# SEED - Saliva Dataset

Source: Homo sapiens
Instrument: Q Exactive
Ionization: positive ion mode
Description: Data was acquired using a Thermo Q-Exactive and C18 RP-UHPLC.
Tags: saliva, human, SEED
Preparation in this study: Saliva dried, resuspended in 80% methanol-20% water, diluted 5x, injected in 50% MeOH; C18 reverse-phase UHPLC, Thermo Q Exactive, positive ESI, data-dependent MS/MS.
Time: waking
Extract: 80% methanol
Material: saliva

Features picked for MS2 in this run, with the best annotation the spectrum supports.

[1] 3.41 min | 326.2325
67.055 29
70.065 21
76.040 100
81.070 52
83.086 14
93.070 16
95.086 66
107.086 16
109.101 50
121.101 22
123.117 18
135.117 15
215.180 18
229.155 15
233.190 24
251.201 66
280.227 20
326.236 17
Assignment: The ion is C18H32NO4+. Class: Carboxylic acids and derivatives. (p = 0.99).
Annotated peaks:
  67.055: C5H7+
  70.065: C4H8N+
  76.040: C2H6NO2+
  81.070: C6H9+
  83.086: C6H11+
  93.070: C7H9+
  95.086: C7H11+
  107.086: C8H11+
  109.101: C8H13+
  121.101: C9H13+
  123.117: C9H15+
  135.117: C10H15+
  215.180: C16H23+
  233.190: C16H25O+ loss of C2H7NO3
  251.201: C16H27O2+ loss of C2H5NO2
  280.227: C17H30NO2+ loss of CH2O2
  326.236: precursor

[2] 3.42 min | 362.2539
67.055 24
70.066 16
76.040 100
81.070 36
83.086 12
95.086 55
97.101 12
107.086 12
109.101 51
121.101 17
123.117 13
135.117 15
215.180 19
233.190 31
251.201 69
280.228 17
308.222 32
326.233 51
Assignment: C18H36NO6+; most likely C18H35NO6 as [M+H]+. No structure assigned. Class: Carboxylic acids and derivatives. (p = 0.99).
Annotated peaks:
  67.055: C5H7+
  70.066: C4H8N+
  76.040: C2H6NO2+
  81.070: C6H9+
  83.086: C6H11+
  95.086: C7H11+
  97.101: C7H13+
  107.086: C8H11+
  109.101: C8H13+
  121.101: C9H13+
  123.117: C9H15+
  135.117: C10H15+
  215.180: C16H23+
  233.190: C16H25O+
  251.201: C16H27O2+
  280.228: C17H30NO2+ loss of CH6O4
  308.222: C18H30NO3+ loss of 3 H2O
  326.233: C18H32NO4+ loss of 2 H2O
Candidates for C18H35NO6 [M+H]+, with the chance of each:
  O=C(O)CNC(=O)CCCCCCCC(O)C(O)CCCCCCO (in silico) 0.16
  other 0.84

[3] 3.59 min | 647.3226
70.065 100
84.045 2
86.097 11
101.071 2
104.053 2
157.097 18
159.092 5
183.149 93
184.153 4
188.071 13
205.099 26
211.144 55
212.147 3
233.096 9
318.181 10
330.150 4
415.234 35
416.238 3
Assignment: C31H47N6O7S+; most likely C31H46N6O7S as [M+H]+. No structure assigned. (p = 1.00).
Annotated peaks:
  70.065: C4H8N+
  86.097: C5H12N+
  157.097: C7H13N2O2+
  159.092: C10H11N2+
  183.149: C10H19N2O+
  188.071: C11H10NO2+
  211.144: C11H19N2O2+
  318.181: C17H24N3O3+

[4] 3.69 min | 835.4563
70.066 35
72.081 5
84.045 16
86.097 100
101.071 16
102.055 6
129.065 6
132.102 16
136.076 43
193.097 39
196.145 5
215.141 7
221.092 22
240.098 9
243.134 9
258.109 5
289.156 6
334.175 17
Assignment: C39H63N8O12+; most likely C39H62N8O12 as [M+H]+. No structure assigned. Class: Carboxylic acids and derivatives. (p = 0.92).
Annotated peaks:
  70.066: C4H8N+
  72.081: C4H10N+
  84.045: C4H6NO+
  86.097: C5H12N+
  101.071: C4H9N2O+
  102.055: C4H8NO2+
  129.065: C5H9N2O2+
  132.102: C6H14NO2+
  136.076: C8H10NO+
  193.097: C10H13N2O2+
  196.145: C10H18N3O+
  221.092: C11H13N2O3+
  240.098: C10H14N3O4+
  243.134: C11H19N2O4+
  258.109: C10H16N3O5+
  289.156: C16H21N2O3+

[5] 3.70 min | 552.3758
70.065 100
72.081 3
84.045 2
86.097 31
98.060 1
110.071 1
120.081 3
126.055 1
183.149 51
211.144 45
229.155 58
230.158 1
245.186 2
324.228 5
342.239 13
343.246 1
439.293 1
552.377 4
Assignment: C28H50N5O6+; most likely C28H49N5O6 as [M+H]+. No structure assigned. Class: Carboxylic acids and derivatives. (p = 0.99).
Annotated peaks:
  70.065: C4H8N+
  86.097: C5H12N+
  183.149: C10H19N2O+
  211.144: C11H19N2O2+
  229.155: C11H21N2O3+
  324.228: C17H30N3O3+
  342.239: C17H32N3O4+
  552.377: precursor
Candidates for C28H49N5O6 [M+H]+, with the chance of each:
  CC(C)CC(N)C(=O)N1CCCC1C(=O)NC(CC(C)C)C(=O)N1CCCC1C(=O)NC(CC(C)C)C(=O)O 0.22
  CCC(C)C(N)C(=O)N1CCCC1C(=O)NC(C(=O)N1CCCC1C(=O)NC(C(=O)O)C(C)CC)C(C)CC (in silico) 0.14
  other 0.64

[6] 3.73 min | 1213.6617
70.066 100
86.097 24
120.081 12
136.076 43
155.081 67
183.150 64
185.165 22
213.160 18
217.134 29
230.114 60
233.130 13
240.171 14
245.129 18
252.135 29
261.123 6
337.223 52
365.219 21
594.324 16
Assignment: The ion is C61H89N12O14+. (p = 0.98).
Annotated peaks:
  70.066: C4H8N+
  86.097: C5H12N+
  120.081: C8H10N+
  136.076: C8H10NO+
  155.081: C7H11N2O2+
  183.150: C10H19N2O+
  185.165: C10H21N2O+
  213.160: C11H21N2O2+
  217.134: C13H17N2O+
  230.114: C9H16N3O4+
  233.130: C13H17N2O2+
  240.171: C12H22N3O2+
  245.129: C14H17N2O2+
  252.135: C12H18N3O3+
  261.123: C14H17N2O3+

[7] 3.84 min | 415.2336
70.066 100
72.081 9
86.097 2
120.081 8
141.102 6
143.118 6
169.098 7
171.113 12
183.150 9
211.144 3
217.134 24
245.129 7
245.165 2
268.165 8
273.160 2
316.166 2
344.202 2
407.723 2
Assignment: C22H31N4O4+; most likely C22H30N4O4 as [M+H]+. No structure assigned. Class: Carboxylic acids and derivatives. (p = 0.96).
Annotated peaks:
  70.066: C4H8N+
  72.081: C4H10N+
  120.081: C8H10N+
  141.102: C7H13N2O+
  143.118: C7H15N2O+
  169.098: C8H13N2O2+
  171.113: C8H15N2O2+
  183.150: C10H19N2O+
  217.134: C13H17N2O+
  245.129: C14H17N2O2+
  268.165: C13H22N3O3+
Candidates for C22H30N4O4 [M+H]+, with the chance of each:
  CC1NC(=O)C(C(C)C)NC(=O)C(Cc2ccccc2)NC(=O)C2CCCN2C1=O (in silico) 0.06
  CC1NC(=O)C2CCCN2C(=O)C(Cc2ccccc2)NC(=O)C(C(C)C)NC1=O (in silico) 0.06
  other 0.88

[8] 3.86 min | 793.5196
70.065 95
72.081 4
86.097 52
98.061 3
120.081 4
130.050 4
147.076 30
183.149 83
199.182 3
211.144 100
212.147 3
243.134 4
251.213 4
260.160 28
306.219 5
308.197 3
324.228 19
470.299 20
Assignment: C39H69N8O9+; most likely C39H68N8O9 as [M+H]+. No structure assigned. Class: Polypeptides. (p = 0.93).
Annotated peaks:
  70.065: C4H8N+
  86.097: C5H12N+
  120.081: C8H10N+
  130.050: C5H8NO3+
  147.076: C5H11N2O3+
  183.149: C10H19N2O+
  211.144: C11H19N2O2+
  251.213: C15H27N2O+
  260.160: C11H22N3O4+
  324.228: C17H30N3O3+
  470.299: C22H40N5O6+

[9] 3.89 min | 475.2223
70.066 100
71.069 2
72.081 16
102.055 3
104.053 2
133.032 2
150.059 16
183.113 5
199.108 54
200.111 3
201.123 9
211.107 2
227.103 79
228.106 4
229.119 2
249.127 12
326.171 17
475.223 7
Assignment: C20H35N4O7S+; most likely C20H34N4O7S as [M+H]+. No structure assigned. Class: Polypeptides. (p = 0.98).
Annotated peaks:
  70.066: C4H8N+
  72.081: C4H10N+
  150.059: C5H12NO2S+
  183.113: C9H15N2O2+
  199.108: C9H15N2O3+
  201.123: C9H17N2O3+
  227.103: C10H15N2O4+
  326.171: C15H24N3O5+
  475.223: precursor
Candidates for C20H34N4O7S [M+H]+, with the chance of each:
  CSCCC(NC(=O)C(NC(=O)C(CCC(=O)O)NC(=O)C1CCCN1)C(C)C)C(=O)O (in silico) 0.23
  other 0.77

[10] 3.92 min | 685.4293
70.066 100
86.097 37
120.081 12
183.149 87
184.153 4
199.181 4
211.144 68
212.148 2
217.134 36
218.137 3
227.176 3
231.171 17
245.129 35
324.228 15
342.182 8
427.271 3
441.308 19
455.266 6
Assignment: C36H57N6O7+; most likely C36H56N6O7 as [M+H]+. No structure assigned. Class: Polypeptides. (p = 0.95).
Annotated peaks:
  70.066: C4H8N+
  86.097: C5H12N+
  120.081: C8H10N+
  183.149: C10H19N2O+
  211.144: C11H19N2O2+
  217.134: C13H17N2O+
  231.171: C11H23N2O3+
  245.129: C14H17N2O2+
  324.228: C17H30N3O3+
  342.182: C19H24N3O3+
  441.308: C22H41N4O5+
  455.266: C25H35N4O4+
Candidates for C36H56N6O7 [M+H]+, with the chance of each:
  CCC(C)C(NC(=O)C(NC(=O)C1CCCN1C(=O)C(Cc1ccccc1)NC(=O)C1CCCN1)C(C)CC)C(=O)NC(C(=O)O)C(C)C 0.30
  other 0.70

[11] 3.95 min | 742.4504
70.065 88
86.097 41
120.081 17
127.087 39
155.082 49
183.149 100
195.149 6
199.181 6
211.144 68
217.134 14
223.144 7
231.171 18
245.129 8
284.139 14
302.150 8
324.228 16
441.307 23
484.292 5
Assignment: C38H60N7O8+; most likely C38H59N7O8 as [M+H]+. No structure assigned. Class: Polypeptides. (p = 0.99).
Annotated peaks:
  70.065: C4H8N+
  86.097: C5H12N+
  120.081: C8H10N+
  127.087: C6H11N2O+
  155.082: C7H11N2O2+
  183.149: C10H19N2O+
  195.149: C11H19N2O+
  199.181: C11H23N2O+
  211.144: C11H19N2O2+
  217.134: C13H17N2O+
  223.144: C12H19N2O2+
  231.171: C11H23N2O3+
  245.129: C14H17N2O2+
  284.139: C16H18N3O2+
  302.150: C16H20N3O3+
  324.228: C17H30N3O3+
  441.307: C22H41N4O5+
Candidates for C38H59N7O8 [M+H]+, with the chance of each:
  CCC(C)C(NC(=O)C(NC(=O)C1CCCN1C(=O)C(Cc1ccccc1)NC(=O)C1CCCN1C(=O)CN)C(C)CC)C(=O)NC(C(=O)O)C(C)C 0.48
  CCC(C)C(NC(=O)C1CCCN1C(=O)C(Cc1ccccc1)NC(=O)C1CCCN1C(=O)CN)C(=O)NC(CC(C)C)C(=O)NC(C(=O)O)C(C)C 0.12
  other 0.40

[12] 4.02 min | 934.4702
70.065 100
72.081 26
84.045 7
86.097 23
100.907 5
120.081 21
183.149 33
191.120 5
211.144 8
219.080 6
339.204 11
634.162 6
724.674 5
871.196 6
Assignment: C43H68N9O12S+; most likely C43H67N9O12S as [M+H]+. No structure assigned. (p = 0.95).
Annotated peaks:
  70.065: C4H8N+
  72.081: C4H10N+
  84.045: C4H6NO+
  86.097: C5H12N+
  120.081: C8H10N+
  183.149: C10H19N2O+
  219.080: C8H15N2O3S+

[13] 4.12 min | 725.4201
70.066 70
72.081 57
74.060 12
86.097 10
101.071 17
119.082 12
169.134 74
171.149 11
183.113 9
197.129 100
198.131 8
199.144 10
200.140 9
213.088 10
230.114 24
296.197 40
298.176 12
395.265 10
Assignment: C33H57N8O10+; most likely C33H56N8O10 as [M+H]+. No structure assigned. (p = 0.93).
Annotated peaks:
  70.066: C4H8N+
  72.081: C4H10N+
  74.060: C3H8NO+
  86.097: C5H12N+
  101.071: C4H9N2O+
  119.082: C4H11N2O2+
  169.134: C9H17N2O+
  171.149: C9H19N2O+
  183.113: C9H15N2O2+
  197.129: C10H17N2O2+
  199.144: C10H19N2O2+
  200.140: C9H18N3O2+
  213.088: C9H13N2O4+
  230.114: C9H16N3O4+
  296.197: C15H26N3O3+
  298.176: C14H24N3O4+

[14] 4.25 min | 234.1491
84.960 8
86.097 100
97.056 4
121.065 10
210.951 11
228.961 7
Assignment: The ion is C14H20NO2+. (p = 0.98).
Annotated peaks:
  86.097: C5H12N+
  121.065: C8H9O+

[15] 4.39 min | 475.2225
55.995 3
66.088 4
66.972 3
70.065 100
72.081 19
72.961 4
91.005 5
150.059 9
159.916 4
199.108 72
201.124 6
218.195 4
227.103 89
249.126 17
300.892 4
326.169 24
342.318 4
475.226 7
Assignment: C20H35N4O7S+; most likely C20H34N4O7S as [M+H]+. No structure assigned. Class: Polypeptides. (p = 0.98).
Annotated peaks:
  70.065: C4H8N+
  72.081: C4H10N+
  150.059: C5H12NO2S+
  199.108: C9H15N2O3+
  201.124: C9H17N2O3+
  227.103: C10H15N2O4+
  326.169: C19H24N3S+
  475.226: precursor
Candidates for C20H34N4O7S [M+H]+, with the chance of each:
  CSCCC(NC(=O)C(NC(=O)C(CCC(=O)O)NC(=O)C1CCCN1)C(C)C)C(=O)O (in silico) 0.21
  other 0.79

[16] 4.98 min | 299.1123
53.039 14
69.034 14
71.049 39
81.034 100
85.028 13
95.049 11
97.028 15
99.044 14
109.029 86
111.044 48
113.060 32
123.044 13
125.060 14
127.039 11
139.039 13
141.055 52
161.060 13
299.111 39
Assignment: Ion formula probably C14H19O7+. (p = 0.56).
Annotated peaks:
  53.039: C4H5+
  69.034: C4H5O+
  71.049: C4H7O+
  81.034: C5H5O+
  85.028: C4H5O2+
  95.049: C6H7O+
  97.028: C5H5O2+
  99.044: C5H7O2+
  109.029: C6H5O2+
  111.044: C6H7O2+
  113.060: C6H9O2+
  123.044: C7H7O2+
  125.060: C7H9O2+
  127.039: C6H7O3+
  139.039: C7H7O3+
  141.055: C7H9O3+
  161.060: C10H9O2+
  299.111: precursor

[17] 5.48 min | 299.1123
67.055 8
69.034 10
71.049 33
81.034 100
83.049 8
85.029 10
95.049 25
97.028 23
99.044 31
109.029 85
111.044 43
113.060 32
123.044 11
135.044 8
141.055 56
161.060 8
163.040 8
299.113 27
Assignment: Ion formula probably C14H19O7+. (p = 0.56).
Annotated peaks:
  67.055: C5H7+
  69.034: C4H5O+
  71.049: C4H7O+
  81.034: C5H5O+
  83.049: C5H7O+
  85.029: C4H5O2+
  95.049: C6H7O+
  97.028: C5H5O2+
  99.044: C5H7O2+
  109.029: C6H5O2+
  111.044: C6H7O2+
  113.060: C6H9O2+
  123.044: C7H7O2+
  135.044: C8H7O2+
  141.055: C7H9O3+
  161.060: C10H9O2+
  163.040: C9H7O3+
  299.113: precursor

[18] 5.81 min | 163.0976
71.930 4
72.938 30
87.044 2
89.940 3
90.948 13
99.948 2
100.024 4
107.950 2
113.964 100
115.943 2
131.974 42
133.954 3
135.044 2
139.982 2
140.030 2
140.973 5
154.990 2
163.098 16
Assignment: Unknown.

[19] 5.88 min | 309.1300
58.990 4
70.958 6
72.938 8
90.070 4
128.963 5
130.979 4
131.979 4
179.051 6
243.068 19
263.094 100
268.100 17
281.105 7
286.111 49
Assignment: No confident match or formula.

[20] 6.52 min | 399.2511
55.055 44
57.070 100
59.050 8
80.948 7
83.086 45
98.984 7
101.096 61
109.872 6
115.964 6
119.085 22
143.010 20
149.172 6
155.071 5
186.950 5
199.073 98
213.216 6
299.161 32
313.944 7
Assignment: The ion is C18H40O7P+. Class: Organic phosphoric acids and derivatives. (p = 1.00).
Annotated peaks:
  55.055: C4H7+
  57.070: C4H9+
  59.050: C3H7O+
  83.086: C6H11+
  98.984: H4O4P+
  101.096: C6H13O+
  119.085: C9H11+
  143.010: C2H8O5P+
  155.071: C8H11O3+
  199.073: C6H16O5P+

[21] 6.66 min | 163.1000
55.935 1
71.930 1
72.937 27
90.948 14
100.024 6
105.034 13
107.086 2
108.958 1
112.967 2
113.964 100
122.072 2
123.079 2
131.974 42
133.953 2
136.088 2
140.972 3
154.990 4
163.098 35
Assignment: No annotation.

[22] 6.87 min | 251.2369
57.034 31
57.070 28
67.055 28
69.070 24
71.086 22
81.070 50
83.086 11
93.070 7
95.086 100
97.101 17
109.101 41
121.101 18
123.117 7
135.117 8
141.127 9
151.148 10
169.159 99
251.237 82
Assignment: The ion is C17H31O+. Class: Organooxygen compounds. (p = 1.00).
Annotated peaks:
  57.034: C3H5O+
  57.070: C4H9+
  67.055: C5H7+
  69.070: C5H9+
  71.086: C5H11+
  81.070: C6H9+
  83.086: C6H11+
  93.070: C7H9+
  95.086: C7H11+
  97.101: C7H13+
  109.101: C8H13+
  121.101: C9H13+
  123.117: C9H15+
  135.117: C10H15+
  141.127: C9H17O+
  151.148: C11H19+
  169.159: C11H21O+ loss of C6H10
  251.237: precursor

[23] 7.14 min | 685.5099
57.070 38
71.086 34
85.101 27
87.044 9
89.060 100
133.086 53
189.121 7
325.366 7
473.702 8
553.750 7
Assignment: C35H73O12+; most likely C35H72O12 as [M+H]+. No structure assigned. Class: Organooxygen compounds. (p = 0.96).
Annotated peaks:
  57.070: C4H9+
  71.086: C5H11+
  85.101: C6H13+
  87.044: C4H7O2+
  89.060: C4H9O2+
  133.086: C6H13O3+
Candidates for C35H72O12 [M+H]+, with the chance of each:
  CCCCCCCCCCCCCOCCOCCOCCOCCOCCOCCOCCOCCOCCOCCOCCO 0.30
  CC(C)CCCCCCCCCCOCCOCCOCCOCCOCCOCCOCCOCCOCCOCCOCCO 0.09
  CCCCCCC(C)CCCCCOCCOCCOCCOCCOCCOCCOCCOCCOCCOCCOCCO (in silico) 0.03
  other 0.58

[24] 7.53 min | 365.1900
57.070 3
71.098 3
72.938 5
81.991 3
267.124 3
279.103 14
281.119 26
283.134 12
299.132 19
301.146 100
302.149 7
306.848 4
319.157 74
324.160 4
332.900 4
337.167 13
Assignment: Unassigned.

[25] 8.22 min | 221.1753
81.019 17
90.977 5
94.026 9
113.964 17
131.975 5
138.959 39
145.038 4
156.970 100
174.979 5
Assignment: Unknown.

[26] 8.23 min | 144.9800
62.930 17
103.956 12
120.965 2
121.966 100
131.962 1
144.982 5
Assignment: No annotation.

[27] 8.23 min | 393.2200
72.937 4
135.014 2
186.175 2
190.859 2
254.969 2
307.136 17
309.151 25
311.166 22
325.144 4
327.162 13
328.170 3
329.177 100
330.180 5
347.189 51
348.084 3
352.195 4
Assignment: No confident match or formula.

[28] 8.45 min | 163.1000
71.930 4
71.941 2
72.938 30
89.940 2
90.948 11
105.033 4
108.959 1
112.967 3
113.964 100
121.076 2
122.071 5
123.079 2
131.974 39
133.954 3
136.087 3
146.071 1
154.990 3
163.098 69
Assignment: No annotation.

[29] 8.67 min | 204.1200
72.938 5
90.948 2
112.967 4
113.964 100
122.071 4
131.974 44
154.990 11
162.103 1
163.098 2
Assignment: No confident match or formula.

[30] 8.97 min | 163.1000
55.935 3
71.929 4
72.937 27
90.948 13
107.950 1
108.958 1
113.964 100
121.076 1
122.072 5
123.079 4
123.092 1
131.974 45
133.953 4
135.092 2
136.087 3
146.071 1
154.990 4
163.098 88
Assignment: No confident match or formula.

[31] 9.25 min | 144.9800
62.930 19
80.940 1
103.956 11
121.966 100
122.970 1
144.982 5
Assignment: No annotation.

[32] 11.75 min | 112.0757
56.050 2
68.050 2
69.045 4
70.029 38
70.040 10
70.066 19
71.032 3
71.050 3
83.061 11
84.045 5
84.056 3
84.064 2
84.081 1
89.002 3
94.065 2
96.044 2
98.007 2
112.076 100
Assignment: C6H10NO+; most likely C6H9NO as [M+H]+. No structure assigned. (p = 0.96).
Annotated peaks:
  56.050: C3H6N+ loss of C3H4O
  68.050: C4H6N+ loss of C2H4O
  70.029: C3H4NO+ loss of C3H6
  70.066: C4H8N+ loss of C2H2O
  71.050: C4H7O+ loss of C2H3N
  84.045: C4H6NO+ loss of C2H4
  94.065: C6H8N+ loss of H2O
  96.044: C5H6NO+ loss of CH4
  112.076: precursor
Candidates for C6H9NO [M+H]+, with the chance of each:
  N-Vinyl-2-pyrrolidone, C=CN1CCCC1=O 0.08
  2-methyl-3,5-dihydro-2H-pyridin-4-one, CC1CC(=O)CC=N1 0.05
  Cc1nc(C)c(C)o1 0.04
  4-[(E)-prop-1-enyl]azetidin-2-one, CC=CC1CC(=O)N1 0.03
  other 0.80
